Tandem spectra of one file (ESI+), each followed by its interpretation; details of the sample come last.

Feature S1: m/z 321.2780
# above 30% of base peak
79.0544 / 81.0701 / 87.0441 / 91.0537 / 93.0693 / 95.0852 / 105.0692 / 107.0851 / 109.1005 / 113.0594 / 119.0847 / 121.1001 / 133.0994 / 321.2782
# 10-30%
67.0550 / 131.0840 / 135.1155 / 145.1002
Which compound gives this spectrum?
The ion is C21H37O2+. It comes off at 8.0 min.
Assigned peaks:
- 321.2782 = C21H37O2+ (precursor)
- 145.1002 = C11H13+ loss of C10H24O2
- 135.1155 = C10H15+ loss of C11H22O2
- 133.0994 = C10H13+ loss of C11H24O2
- 131.0840 = C10H11+ loss of C11H26O2
- 121.1001 = C9H13+
- 119.0847 = C9H11+
- 113.0594 = C6H9O2+
- 109.1005 = C8H13+
- 107.0851 = C8H11+
- 105.0692 = C8H9+
- 95.0852 = C7H11+
- 93.0693 = C7H9+
- 91.0537 = C7H7+
- 87.0441 = C4H7O2+
- 81.0701 = C6H9+
- 79.0544 = C6H7+
- 67.0550 = C5H7+

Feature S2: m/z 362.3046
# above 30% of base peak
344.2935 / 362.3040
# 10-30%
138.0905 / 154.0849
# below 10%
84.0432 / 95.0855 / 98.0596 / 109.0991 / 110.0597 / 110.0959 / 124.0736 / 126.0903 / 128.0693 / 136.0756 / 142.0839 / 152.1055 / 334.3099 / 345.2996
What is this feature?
The ion is C23H40NO2+. It comes off at 8.0 min.
Assigned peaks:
- 362.3040 = C23H40NO2+ (precursor)
- 344.2935 = C23H38NO+ loss of H2O
- 334.3099 = C22H40NO+ loss of CO
- 154.0849 = C8H12NO2+
- 152.1055 = C9H14NO+
- 138.0905 = C8H12NO+
- 136.0756 = C8H10NO+
- 128.0693 = C6H10NO2+
- 126.0903 = C7H12NO+
- 110.0959 = C7H12N+
- 110.0597 = C6H8NO+
- 98.0596 = C5H8NO+
- 95.0855 = C7H11+
- 84.0432 = C4H6NO+

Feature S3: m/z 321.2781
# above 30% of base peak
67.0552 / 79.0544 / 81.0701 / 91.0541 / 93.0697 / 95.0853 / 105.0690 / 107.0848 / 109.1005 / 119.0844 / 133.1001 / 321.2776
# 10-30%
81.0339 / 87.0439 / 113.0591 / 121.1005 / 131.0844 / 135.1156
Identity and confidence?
The ion is C21H37O2+. It comes off at 8.0 min.
Assigned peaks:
- 321.2776 = C21H37O2+ (precursor)
- 135.1156 = C10H15+ loss of C11H22O2
- 133.1001 = C10H13+ loss of C11H24O2
- 131.0844 = C10H11+ loss of C11H26O2
- 121.1005 = C9H13+
- 119.0844 = C9H11+
- 113.0591 = C6H9O2+
- 109.1005 = C8H13+
- 107.0848 = C8H11+
- 105.0690 = C8H9+
- 95.0853 = C7H11+
- 93.0697 = C7H9+
- 91.0541 = C7H7+
- 87.0439 = C4H7O2+
- 81.0701 = C6H9+
- 81.0339 = C5H5O+
- 79.0544 = C6H7+

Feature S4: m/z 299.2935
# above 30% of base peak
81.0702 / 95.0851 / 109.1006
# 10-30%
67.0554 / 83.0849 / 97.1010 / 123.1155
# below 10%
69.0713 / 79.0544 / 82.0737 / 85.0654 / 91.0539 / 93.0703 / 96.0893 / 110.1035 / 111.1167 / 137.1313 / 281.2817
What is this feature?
The ion is C19H39O2+. It comes off at 8.2 min.
Assigned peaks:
- 137.1313 = C10H17+ loss of C9H22O2
- 123.1155 = C9H15+ loss of C10H24O2
- 111.1167 = C8H15+ loss of C11H24O2
- 109.1006 = C8H13+ loss of C11H26O2
- 97.1010 = C7H13+
- 95.0851 = C7H11+
- 93.0703 = C7H9+
- 83.0849 = C6H11+
- 81.0702 = C6H9+
- 79.0544 = C6H7+

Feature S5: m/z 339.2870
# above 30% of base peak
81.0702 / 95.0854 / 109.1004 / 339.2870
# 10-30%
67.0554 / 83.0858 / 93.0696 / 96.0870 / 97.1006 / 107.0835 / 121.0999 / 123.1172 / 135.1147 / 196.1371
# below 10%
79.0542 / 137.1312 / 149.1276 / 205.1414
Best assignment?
The ion is C21H39O3+. It comes off at 8.2 min.
Assigned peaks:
- 339.2870 = C21H39O3+ (precursor)
- 137.1312 = C10H17+
- 123.1172 = C9H15+
- 121.0999 = C9H13+
- 109.1004 = C8H13+
- 97.1006 = C7H13+
- 95.0854 = C7H11+
- 93.0696 = C7H9+
- 83.0858 = C6H11+
- 81.0702 = C6H9+
- 79.0542 = C6H7+

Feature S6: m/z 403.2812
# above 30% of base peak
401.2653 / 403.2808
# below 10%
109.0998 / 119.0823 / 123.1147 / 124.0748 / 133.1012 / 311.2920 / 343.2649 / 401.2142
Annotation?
Unassigned. It comes off at 8.2 min.

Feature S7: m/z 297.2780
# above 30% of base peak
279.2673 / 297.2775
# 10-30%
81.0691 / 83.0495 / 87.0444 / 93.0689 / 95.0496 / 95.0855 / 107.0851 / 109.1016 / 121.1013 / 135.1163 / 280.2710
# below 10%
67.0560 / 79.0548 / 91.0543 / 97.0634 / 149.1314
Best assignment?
Ion C19H37O2+, likely [M+H]+ of C19H36O2; structure open. It comes off at 8.3 min.
Assigned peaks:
- 297.2775 = C19H37O2+ (precursor)
- 279.2673 = C19H35O+ loss of H2O
- 149.1314 = C11H17+ loss of C8H20O2
- 135.1163 = C10H15+ loss of C9H22O2
- 121.1013 = C9H13+ loss of C10H24O2
- 109.1016 = C8H13+ loss of C11H24O2
- 107.0851 = C8H11+ loss of C11H26O2
- 97.0634 = C6H9O+
- 95.0855 = C7H11+
- 95.0496 = C6H7O+
- 93.0689 = C7H9+
- 91.0543 = C7H7+
- 87.0444 = C4H7O2+
- 83.0495 = C5H7O+
- 81.0691 = C6H9+
- 79.0548 = C6H7+

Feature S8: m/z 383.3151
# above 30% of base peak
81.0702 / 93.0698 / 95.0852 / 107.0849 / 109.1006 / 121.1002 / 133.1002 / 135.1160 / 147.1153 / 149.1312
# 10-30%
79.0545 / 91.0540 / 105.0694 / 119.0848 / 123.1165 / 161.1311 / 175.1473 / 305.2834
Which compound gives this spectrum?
Ion C23H43O4+, likely [M+H]+ of C23H42O4; structure open. It comes off at 8.3 min.
Assigned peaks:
- 305.2834 = C21H37O+ loss of C2H6O3
- 175.1473 = C13H19+
- 161.1311 = C12H17+
- 149.1312 = C11H17+
- 147.1153 = C11H15+
- 135.1160 = C10H15+
- 133.1002 = C10H13+
- 123.1165 = C9H15+
- 121.1002 = C9H13+
- 119.0848 = C9H11+
- 109.1006 = C8H13+
- 107.0849 = C8H11+
- 105.0694 = C8H9+
- 95.0852 = C7H11+
- 93.0698 = C7H9+
- 91.0540 = C7H7+
- 81.0702 = C6H9+
- 79.0545 = C6H7+

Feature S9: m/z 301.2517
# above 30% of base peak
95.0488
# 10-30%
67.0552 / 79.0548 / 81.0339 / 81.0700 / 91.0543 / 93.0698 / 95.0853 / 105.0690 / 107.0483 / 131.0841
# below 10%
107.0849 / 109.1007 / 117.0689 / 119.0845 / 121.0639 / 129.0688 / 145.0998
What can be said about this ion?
The ion is C21H33O+. It comes off at 8.4 min.
Candidates, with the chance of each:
- 2-[(1E,8Z,11Z)-heptadeca-1,8,11-trienyl]furan, CCCCCC=CCC=CCCCCCC=Cc1ccco1 as [M+H]+, p=44%
- 1,4-Epoxy-16-hydroxyheneicos-1,3,12,14-tetraene, CCCCCC(O)C=CC=CCCCCCCCc1ccco1 as [M+H-H2O]+, p=9%
- not listed, p=47%
Assigned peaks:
- 145.0998 = C11H13+ loss of C10H20O
- 131.0841 = C10H11+ loss of C11H22O
- 129.0688 = C10H9+ loss of C11H24O
- 121.0639 = C8H9O+ loss of C13H24
- 119.0845 = C9H11+ loss of C12H22O
- 117.0689 = C9H9+ loss of C12H24O
- 109.1007 = C8H13+ loss of C13H20O
- 107.0849 = C8H11+ loss of C13H22O
- 107.0483 = C7H7O+ loss of C14H26
- 105.0690 = C8H9+ loss of C13H24O
- 95.0853 = C7H11+
- 95.0488 = C6H7O+
- 93.0698 = C7H9+
- 91.0543 = C7H7+
- 81.0700 = C6H9+
- 81.0339 = C5H5O+
- 79.0548 = C6H7+

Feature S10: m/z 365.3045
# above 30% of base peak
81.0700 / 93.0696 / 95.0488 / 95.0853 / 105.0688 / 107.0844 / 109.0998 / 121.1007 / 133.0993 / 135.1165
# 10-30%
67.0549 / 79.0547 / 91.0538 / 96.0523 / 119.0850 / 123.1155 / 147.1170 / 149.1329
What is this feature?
The ion is C23H41O3+. It comes off at 8.4 min.
Assigned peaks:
- 147.1170 = C11H15+
- 135.1165 = C10H15+
- 133.0993 = C10H13+
- 123.1155 = C9H15+
- 121.1007 = C9H13+
- 119.0850 = C9H11+
- 109.0998 = C8H13+
- 107.0844 = C8H11+
- 105.0688 = C8H9+
- 95.0853 = C7H11+
- 95.0488 = C6H7O+
- 93.0696 = C7H9+
- 91.0538 = C7H7+
- 81.0700 = C6H9+
- 79.0547 = C6H7+
- 67.0549 = C5H7+

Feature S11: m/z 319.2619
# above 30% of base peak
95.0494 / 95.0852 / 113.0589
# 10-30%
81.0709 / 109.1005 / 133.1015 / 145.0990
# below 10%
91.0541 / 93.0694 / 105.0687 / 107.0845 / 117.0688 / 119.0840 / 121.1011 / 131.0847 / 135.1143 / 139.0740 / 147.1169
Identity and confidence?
The ion is C21H35O2+. It comes off at 8.4 min.
Assigned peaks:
- 147.1169 = C11H15+ loss of C10H20O2
- 139.0740 = C8H11O2+ loss of C13H24
- 133.1015 = C10H13+ loss of C11H22O2
- 131.0847 = C10H11+ loss of C11H24O2
- 121.1011 = C9H13+ loss of C12H22O2
- 119.0840 = C9H11+
- 117.0688 = C9H9+
- 113.0589 = C6H9O2+
- 109.1005 = C8H13+
- 107.0845 = C8H11+
- 105.0687 = C8H9+
- 95.0852 = C7H11+
- 95.0494 = C6H7O+
- 93.0694 = C7H9+
- 91.0541 = C7H7+

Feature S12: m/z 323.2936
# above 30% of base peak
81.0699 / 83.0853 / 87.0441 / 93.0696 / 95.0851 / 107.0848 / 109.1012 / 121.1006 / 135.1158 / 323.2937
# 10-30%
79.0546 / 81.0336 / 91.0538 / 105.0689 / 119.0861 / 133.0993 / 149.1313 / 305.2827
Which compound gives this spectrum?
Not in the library, but it fragments like FA 20:2 offset by +14.0157 = +CH2. 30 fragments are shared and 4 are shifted. So [M+H]+ of C21H38O2. Suggests one more CH2 (methylated form or homolog). The link is tentative. It comes off at 8.5 min.
Assigned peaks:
- 323.2937 = C21H39O2+ (precursor)
- 305.2827 = C21H37O+ loss of H2O
- 149.1313 = C11H17+ loss of C10H22O2
- 135.1158 = C10H15+ loss of C11H24O2
- 133.0993 = C10H13+ loss of C11H26O2
- 121.1006 = C9H13+
- 109.1012 = C8H13+
- 107.0848 = C8H11+
- 105.0689 = C8H9+
- 95.0851 = C7H11+
- 93.0696 = C7H9+
- 91.0538 = C7H7+
- 83.0853 = C6H11+
- 81.0699 = C6H9+
- 79.0546 = C6H7+

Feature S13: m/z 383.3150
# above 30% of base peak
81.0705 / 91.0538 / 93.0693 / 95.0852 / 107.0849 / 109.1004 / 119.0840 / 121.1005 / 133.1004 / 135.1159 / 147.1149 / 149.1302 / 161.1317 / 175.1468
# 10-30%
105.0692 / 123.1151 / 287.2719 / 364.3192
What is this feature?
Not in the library, but it fragments like MG 18:3 offset by +30.0470 = +C2H6. 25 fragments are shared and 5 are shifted. So [M+H]+ of C23H42O4. The scaffold is a hypothesis. It comes off at 8.5 min.
Assigned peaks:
- 175.1468 = C13H19+
- 161.1317 = C12H17+
- 147.1149 = C11H15+
- 135.1159 = C10H15+
- 133.1004 = C10H13+
- 123.1151 = C9H15+
- 121.1005 = C9H13+
- 119.0840 = C9H11+
- 109.1004 = C8H13+
- 107.0849 = C8H11+
- 105.0692 = C8H9+
- 95.0852 = C7H11+
- 93.0693 = C7H9+
- 91.0538 = C7H7+
- 81.0705 = C6H9+

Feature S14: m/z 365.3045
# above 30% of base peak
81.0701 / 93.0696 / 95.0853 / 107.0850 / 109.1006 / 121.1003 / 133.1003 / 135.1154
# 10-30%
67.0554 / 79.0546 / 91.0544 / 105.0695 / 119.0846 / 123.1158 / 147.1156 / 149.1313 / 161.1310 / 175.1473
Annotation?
The ion is C23H41O3+. It comes off at 8.5 min.
Assigned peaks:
- 175.1473 = C13H19+ loss of C10H22O3
- 161.1310 = C12H17+
- 149.1313 = C11H17+
- 147.1156 = C11H15+
- 135.1154 = C10H15+
- 133.1003 = C10H13+
- 123.1158 = C9H15+
- 121.1003 = C9H13+
- 119.0846 = C9H11+
- 109.1006 = C8H13+
- 107.0850 = C8H11+
- 105.0695 = C8H9+
- 95.0853 = C7H11+
- 93.0696 = C7H9+
- 91.0544 = C7H7+
- 81.0701 = C6H9+
- 79.0546 = C6H7+

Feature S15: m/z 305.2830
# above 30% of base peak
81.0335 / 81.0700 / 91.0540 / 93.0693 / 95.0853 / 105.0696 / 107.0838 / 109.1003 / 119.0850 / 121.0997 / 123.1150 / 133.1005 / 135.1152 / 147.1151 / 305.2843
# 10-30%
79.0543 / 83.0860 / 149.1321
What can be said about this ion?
The ion is C21H37O+. May be an in-source fragment of S12. It comes off at 8.5 min.
Assigned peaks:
- 305.2843 = C21H37O+ (precursor)
- 149.1321 = C11H17+ loss of C10H20O
- 147.1151 = C11H15+ loss of C10H22O
- 135.1152 = C10H15+ loss of C11H22O
- 133.1005 = C10H13+ loss of C11H24O
- 123.1150 = C9H15+ loss of C12H22O
- 121.0997 = C9H13+ loss of C12H24O
- 119.0850 = C9H11+ loss of C12H26O
- 109.1003 = C8H13+ loss of C13H24O
- 107.0838 = C8H11+ loss of C13H26O
- 105.0696 = C8H9+
- 95.0853 = C7H11+
- 93.0693 = C7H9+
- 91.0540 = C7H7+
- 83.0860 = C6H11+
- 81.0700 = C6H9+
- 81.0335 = C5H5O+
- 79.0543 = C6H7+

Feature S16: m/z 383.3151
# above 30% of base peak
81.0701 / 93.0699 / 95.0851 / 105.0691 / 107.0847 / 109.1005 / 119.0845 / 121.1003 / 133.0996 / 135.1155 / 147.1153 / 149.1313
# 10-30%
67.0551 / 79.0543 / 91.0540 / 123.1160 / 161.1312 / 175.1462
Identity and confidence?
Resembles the [M+H]+ spectrum of MG 18:3 (m/z 353.2686); the precursor differs by +C2H6. 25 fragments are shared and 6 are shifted. That gives C23H42O4 ([M+H]+). The link is tentative. It comes off at 8.6 min.
Assigned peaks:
- 175.1462 = C13H19+
- 161.1312 = C12H17+
- 149.1313 = C11H17+
- 147.1153 = C11H15+
- 135.1155 = C10H15+
- 133.0996 = C10H13+
- 123.1160 = C9H15+
- 121.1003 = C9H13+
- 119.0845 = C9H11+
- 109.1005 = C8H13+
- 107.0847 = C8H11+
- 105.0691 = C8H9+
- 95.0851 = C7H11+
- 93.0699 = C7H9+
- 91.0540 = C7H7+
- 81.0701 = C6H9+
- 79.0543 = C6H7+

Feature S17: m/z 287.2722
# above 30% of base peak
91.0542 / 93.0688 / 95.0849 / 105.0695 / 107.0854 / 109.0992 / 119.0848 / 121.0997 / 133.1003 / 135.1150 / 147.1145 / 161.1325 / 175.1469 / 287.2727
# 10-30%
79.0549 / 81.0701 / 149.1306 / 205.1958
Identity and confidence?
The ion is C21H35+. It comes off at 8.6 min.
Candidates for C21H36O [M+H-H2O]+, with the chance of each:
- 12-(2-hexylcyclopropyl)dodec-4-en-1-yn-3-ol, C#CC(O)C=CCCCCCCCC1CC1CCCCCC, p=29%
- henicosa-6,9,12-trien-2-one, CCCCCCCCC=CCC=CCC=CCCCC(C)=O, p=7%
- 9S,10R-Epoxy-1,3Z,6Z-heneicosatriene, C=CC=CCC=CCC1OC1CCCCCCCCCCC, p=5%
- not listed, p=59%
Assigned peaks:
- 287.2727 = C21H35+ (precursor)
- 175.1469 = C13H19+ loss of C8H16
- 161.1325 = C12H17+ loss of C9H18
- 149.1306 = C11H17+ loss of C10H18
- 135.1150 = C10H15+ loss of C11H20
- 133.1003 = C10H13+ loss of C11H22
- 121.0997 = C9H13+ loss of C12H22
- 119.0848 = C9H11+ loss of C12H24
- 107.0854 = C8H11+ loss of C13H24
- 105.0695 = C8H9+ loss of C13H26
- 95.0849 = C7H11+ loss of C14H24
- 93.0688 = C7H9+ loss of C14H26
- 91.0542 = C7H7+ loss of C14H28
- 81.0701 = C6H9+
- 79.0549 = C6H7+

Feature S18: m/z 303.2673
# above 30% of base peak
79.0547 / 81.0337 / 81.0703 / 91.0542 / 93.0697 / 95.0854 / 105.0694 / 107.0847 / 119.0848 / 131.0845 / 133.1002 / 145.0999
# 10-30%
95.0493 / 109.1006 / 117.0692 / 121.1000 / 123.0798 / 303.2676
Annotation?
The ion is C21H35O+. It comes off at 8.6 min.
Assigned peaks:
- 303.2676 = C21H35O+ (precursor)
- 145.0999 = C11H13+ loss of C10H22O
- 133.1002 = C10H13+ loss of C11H22O
- 131.0845 = C10H11+ loss of C11H24O
- 123.0798 = C8H11O+ loss of C13H24
- 121.1000 = C9H13+ loss of C12H22O
- 119.0848 = C9H11+ loss of C12H24O
- 117.0692 = C9H9+ loss of C12H26O
- 109.1006 = C8H13+ loss of C13H22O
- 107.0847 = C8H11+ loss of C13H24O
- 105.0694 = C8H9+ loss of C13H26O
- 95.0854 = C7H11+
- 95.0493 = C6H7O+
- 93.0697 = C7H9+
- 91.0542 = C7H7+
- 81.0703 = C6H9+
- 81.0337 = C5H5O+
- 79.0547 = C6H7+

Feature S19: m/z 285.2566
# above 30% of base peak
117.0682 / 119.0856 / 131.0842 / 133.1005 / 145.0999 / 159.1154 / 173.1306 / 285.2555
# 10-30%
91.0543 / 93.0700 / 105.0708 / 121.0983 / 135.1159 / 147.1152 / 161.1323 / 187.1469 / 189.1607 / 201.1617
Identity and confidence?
The ion is C21H33+. It comes off at 8.6 min.
Assigned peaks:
- 285.2555 = C21H33+ (precursor)
- 201.1617 = C15H21+ loss of C6H12
- 187.1469 = C14H19+ loss of C7H14
- 173.1306 = C13H17+ loss of C8H16
- 161.1323 = C12H17+ loss of C9H16
- 159.1154 = C12H15+ loss of C9H18
- 147.1152 = C11H15+ loss of C10H18
- 145.0999 = C11H13+ loss of C10H20
- 135.1159 = C10H15+ loss of C11H18
- 133.1005 = C10H13+ loss of C11H20
- 131.0842 = C10H11+ loss of C11H22
- 119.0856 = C9H11+ loss of C12H22
- 117.0682 = C9H9+ loss of C12H24
- 93.0700 = C7H9+ loss of C14H24
- 91.0543 = C7H7+ loss of C14H26

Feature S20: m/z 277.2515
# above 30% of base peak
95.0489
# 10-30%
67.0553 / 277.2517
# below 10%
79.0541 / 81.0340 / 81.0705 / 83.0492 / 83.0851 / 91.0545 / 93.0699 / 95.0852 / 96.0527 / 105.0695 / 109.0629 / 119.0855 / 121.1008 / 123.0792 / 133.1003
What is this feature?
The ion is C19H33O+. It comes off at 8.6 min.
Candidates, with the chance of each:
- 1-(furan-2-yl)pentadecan-1-ol, CCCCCCCCCCCCCCC(O)c1ccco1 as [M+H-H2O]+, p=8%
- 2-[(E)-pentadec-1-enyl]furan, CCCCCCCCCCCCCC=Cc1ccco1 as [M+H]+, p=6%
- not listed, p=86%
Assigned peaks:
- 277.2517 = C19H33O+ (precursor)
- 95.0489 = C6H7O+ loss of C13H26
- 91.0545 = C7H7+ loss of C12H26O
- 81.0705 = C6H9+ loss of C13H24O
- 79.0541 = C6H7+ loss of C13H26O

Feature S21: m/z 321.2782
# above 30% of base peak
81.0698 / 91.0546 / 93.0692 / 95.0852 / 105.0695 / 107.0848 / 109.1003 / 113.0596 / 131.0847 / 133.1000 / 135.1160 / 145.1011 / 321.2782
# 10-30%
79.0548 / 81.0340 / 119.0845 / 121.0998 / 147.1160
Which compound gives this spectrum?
The ion is C21H37O2+. Another ion of the same compound would help confirm this. It comes off at 8.7 min.
Assigned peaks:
- 321.2782 = C21H37O2+ (precursor)
- 147.1160 = C11H15+ loss of C10H22O2
- 145.1011 = C11H13+ loss of C10H24O2
- 135.1160 = C10H15+ loss of C11H22O2
- 133.1000 = C10H13+ loss of C11H24O2
- 131.0847 = C10H11+ loss of C11H26O2
- 121.0998 = C9H13+
- 119.0845 = C9H11+
- 113.0596 = C6H9O2+
- 109.1003 = C8H13+
- 107.0848 = C8H11+
- 105.0695 = C8H9+
- 95.0852 = C7H11+
- 93.0692 = C7H9+
- 91.0546 = C7H7+
- 81.0698 = C6H9+
- 81.0340 = C5H5O+
- 79.0548 = C6H7+

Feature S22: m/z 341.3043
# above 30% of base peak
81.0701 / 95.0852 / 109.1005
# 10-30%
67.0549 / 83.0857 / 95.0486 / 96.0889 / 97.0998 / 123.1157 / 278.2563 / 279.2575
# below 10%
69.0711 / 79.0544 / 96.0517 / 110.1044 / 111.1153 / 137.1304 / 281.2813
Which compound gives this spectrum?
The ion is C21H41O3+. It comes off at 8.7 min.
Assigned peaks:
- 281.2813 = C19H37O+ loss of C2H4O2
- 123.1157 = C9H15+
- 111.1153 = C8H15+
- 109.1005 = C8H13+
- 97.0998 = C7H13+
- 95.0852 = C7H11+
- 95.0486 = C6H7O+
- 83.0857 = C6H11+
- 81.0701 = C6H9+
- 79.0544 = C6H7+
- 67.0549 = C5H7+

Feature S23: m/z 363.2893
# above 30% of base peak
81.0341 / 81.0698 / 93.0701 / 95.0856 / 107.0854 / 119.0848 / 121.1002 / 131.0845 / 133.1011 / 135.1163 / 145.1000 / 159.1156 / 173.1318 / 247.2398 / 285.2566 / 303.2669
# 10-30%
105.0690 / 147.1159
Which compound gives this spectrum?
Tentative composition C23H39O3+. It comes off at 8.7 min.
Assigned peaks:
- 303.2669 = C21H35O+ loss of C2H4O2
- 285.2566 = C21H33+ loss of C2H6O3
- 247.2398 = C18H31+ loss of C5H8O3
- 173.1318 = C13H17+ loss of C10H22O3
- 159.1156 = C12H15+
- 147.1159 = C11H15+
- 145.1000 = C11H13+
- 135.1163 = C10H15+
- 133.1011 = C10H13+
- 131.0845 = C10H11+
- 121.1002 = C9H13+
- 119.0848 = C9H11+
- 107.0854 = C8H11+
- 105.0690 = C8H9+
- 95.0856 = C7H11+
- 93.0701 = C7H9+
- 81.0698 = C6H9+
- 81.0341 = C5H5O+

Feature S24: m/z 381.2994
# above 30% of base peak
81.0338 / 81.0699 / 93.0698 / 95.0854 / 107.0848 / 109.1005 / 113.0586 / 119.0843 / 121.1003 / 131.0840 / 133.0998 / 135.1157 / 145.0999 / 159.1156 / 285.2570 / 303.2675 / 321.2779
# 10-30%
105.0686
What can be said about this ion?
Tentative composition C23H41O4+. It comes off at 8.7 min.
Candidates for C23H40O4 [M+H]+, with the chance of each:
- Persin, CCCCCC=CCC=CCCCCCCCC(=O)CC(O)COC(C)=O, p=16%
- not listed, p=84%
Assigned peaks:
- 321.2779 = C21H37O2+ loss of C2H4O2
- 303.2675 = C21H35O+ loss of C2H6O3
- 285.2570 = C21H33+ loss of C2H8O4
- 159.1156 = C12H15+
- 145.0999 = C11H13+
- 135.1157 = C10H15+
- 133.0998 = C10H13+
- 131.0840 = C10H11+
- 121.1003 = C9H13+
- 119.0843 = C9H11+
- 113.0586 = C6H9O2+
- 109.1005 = C8H13+
- 107.0848 = C8H11+
- 105.0686 = C8H9+
- 95.0854 = C7H11+
- 93.0698 = C7H9+
- 81.0699 = C6H9+
- 81.0338 = C5H5O+

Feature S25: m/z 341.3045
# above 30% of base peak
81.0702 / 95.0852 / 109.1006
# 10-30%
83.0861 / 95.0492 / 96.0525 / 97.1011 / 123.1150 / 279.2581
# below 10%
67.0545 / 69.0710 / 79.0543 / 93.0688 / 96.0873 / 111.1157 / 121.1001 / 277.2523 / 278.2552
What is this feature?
The ion is C21H41O3+. It comes off at 8.7 min.
Assigned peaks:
- 277.2523 = C19H33O+ loss of C2H8O2
- 123.1150 = C9H15+
- 121.1001 = C9H13+
- 111.1157 = C8H15+
- 109.1006 = C8H13+
- 97.1011 = C7H13+
- 95.0852 = C7H11+
- 95.0492 = C6H7O+
- 93.0688 = C7H9+
- 83.0861 = C6H11+
- 81.0702 = C6H9+
- 79.0543 = C6H7+
- 67.0545 = C5H7+

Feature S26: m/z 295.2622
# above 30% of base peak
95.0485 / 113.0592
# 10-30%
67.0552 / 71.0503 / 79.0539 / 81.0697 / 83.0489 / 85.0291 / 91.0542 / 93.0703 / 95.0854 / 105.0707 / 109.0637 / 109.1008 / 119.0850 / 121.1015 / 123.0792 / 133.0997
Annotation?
The ion is C19H35O2+. It comes off at 8.7 min.
Assigned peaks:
- 133.0997 = C10H13+ loss of C9H22O2
- 123.0792 = C8H11O+ loss of C11H24O
- 121.1015 = C9H13+ loss of C10H22O2
- 119.0850 = C9H11+ loss of C10H24O2
- 113.0592 = C6H9O2+ loss of C13H26
- 109.1008 = C8H13+ loss of C11H22O2
- 109.0637 = C7H9O+ loss of C12H26O
- 95.0854 = C7H11+
- 95.0485 = C6H7O+
- 93.0703 = C7H9+
- 91.0542 = C7H7+
- 85.0291 = C4H5O2+
- 83.0489 = C5H7O+
- 81.0697 = C6H9+
- 79.0539 = C6H7+

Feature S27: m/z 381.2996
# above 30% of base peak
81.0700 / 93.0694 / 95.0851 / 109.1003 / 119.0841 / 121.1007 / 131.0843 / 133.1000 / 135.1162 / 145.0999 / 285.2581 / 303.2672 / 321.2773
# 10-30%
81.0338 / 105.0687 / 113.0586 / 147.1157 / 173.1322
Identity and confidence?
Tentative composition C23H41O4+. It comes off at 8.7 min.
Candidates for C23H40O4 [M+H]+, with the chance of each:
- Persin, CCCCCC=CCC=CCCCCCCCC(=O)CC(O)COC(C)=O, p=16%
- not listed, p=84%
Assigned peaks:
- 321.2773 = C21H37O2+ loss of C2H4O2
- 303.2672 = C21H35O+ loss of C2H6O3
- 285.2581 = C21H33+ loss of C2H8O4
- 173.1322 = C13H17+
- 147.1157 = C11H15+
- 145.0999 = C11H13+
- 135.1162 = C10H15+
- 133.1000 = C10H13+
- 131.0843 = C10H11+
- 121.1007 = C9H13+
- 119.0841 = C9H11+
- 113.0586 = C6H9O2+
- 109.1003 = C8H13+
- 105.0687 = C8H9+
- 95.0851 = C7H11+
- 93.0694 = C7H9+
- 81.0700 = C6H9+
- 81.0338 = C5H5O+

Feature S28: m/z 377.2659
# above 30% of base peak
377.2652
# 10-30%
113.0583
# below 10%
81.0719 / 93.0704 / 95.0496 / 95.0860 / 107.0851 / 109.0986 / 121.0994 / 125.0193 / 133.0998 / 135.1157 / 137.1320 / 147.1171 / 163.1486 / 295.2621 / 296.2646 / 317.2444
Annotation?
Ion C21H38NaO4+, likely [M+Na]+ of C21H38O4; structure open. It comes off at 8.7 min.
Candidates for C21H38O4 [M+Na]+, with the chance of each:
- Persenone B, CCCCCCCCCCCCCC=CC(=O)CC(O)COC(C)=O, p=36%
- 15-(2-methyl-1,3-dioxolan-2-yl)pentadec-9-en-5-yl acetate, CCCCC(CCCC=CCCCCCC1(C)OCCO1)OC(C)=O, p=7%
- not listed, p=57%
Assigned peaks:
- 377.2652 = C21H38NaO4+ (precursor)
- 317.2444 = C19H34NaO2+ loss of C2H4O2
- 295.2621 = C19H35O2+ loss of C2H3NaO2
- 147.1171 = C11H15+
- 137.1320 = C10H17+
- 135.1157 = C10H15+
- 133.0998 = C10H13+
- 125.0193 = C4H6NaO3+
- 121.0994 = C9H13+
- 113.0583 = C6H9O2+
- 107.0851 = C8H11+
- 95.0860 = C7H11+
- 95.0496 = C6H7O+
- 93.0704 = C7H9+

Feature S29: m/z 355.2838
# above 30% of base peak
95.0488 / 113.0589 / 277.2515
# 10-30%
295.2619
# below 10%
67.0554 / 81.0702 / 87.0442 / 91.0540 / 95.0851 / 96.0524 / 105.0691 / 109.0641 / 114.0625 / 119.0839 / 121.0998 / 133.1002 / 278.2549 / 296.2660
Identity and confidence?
Ion C21H39O4+, likely [M+H]+ of C21H38O4; structure open. It comes off at 8.7 min.
Candidates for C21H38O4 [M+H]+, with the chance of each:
- Persenone B, CCCCCCCCCCCCCC=CC(=O)CC(O)COC(C)=O, p=38%
- [(2R,3R,4R)-2-methyl-5-oxo-4-tetradecyloxolan-3-yl] acetate, CCCCCCCCCCCCCCC1C(=O)OC(C)C1OC(C)=O, p=4%
- 7-(2-hydroxytetradecyl)-2,6-dioxabicyclo[3.3.1]nonan-3-one, CCCCCCCCCCCCC(O)CC1CC2CC(CC(=O)O2)O1, p=3%
- not listed, p=55%
Assigned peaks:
- 295.2619 = C19H35O2+ loss of C2H4O2
- 277.2515 = C19H33O+ loss of C2H6O3
- 113.0589 = C6H9O2+
- 95.0488 = C6H7O+

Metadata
Source given for the study: food metagenome
Acquired on: maXis
Preparation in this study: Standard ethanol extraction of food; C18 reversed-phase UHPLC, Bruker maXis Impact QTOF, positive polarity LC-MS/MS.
Sample metadata: material: Avocado_raw; method: C18 UHPLC, positive mode, maXis Impact; extract: ethanol
Study: GFOP - Food - plate26 fruit/veg mixed
Accession: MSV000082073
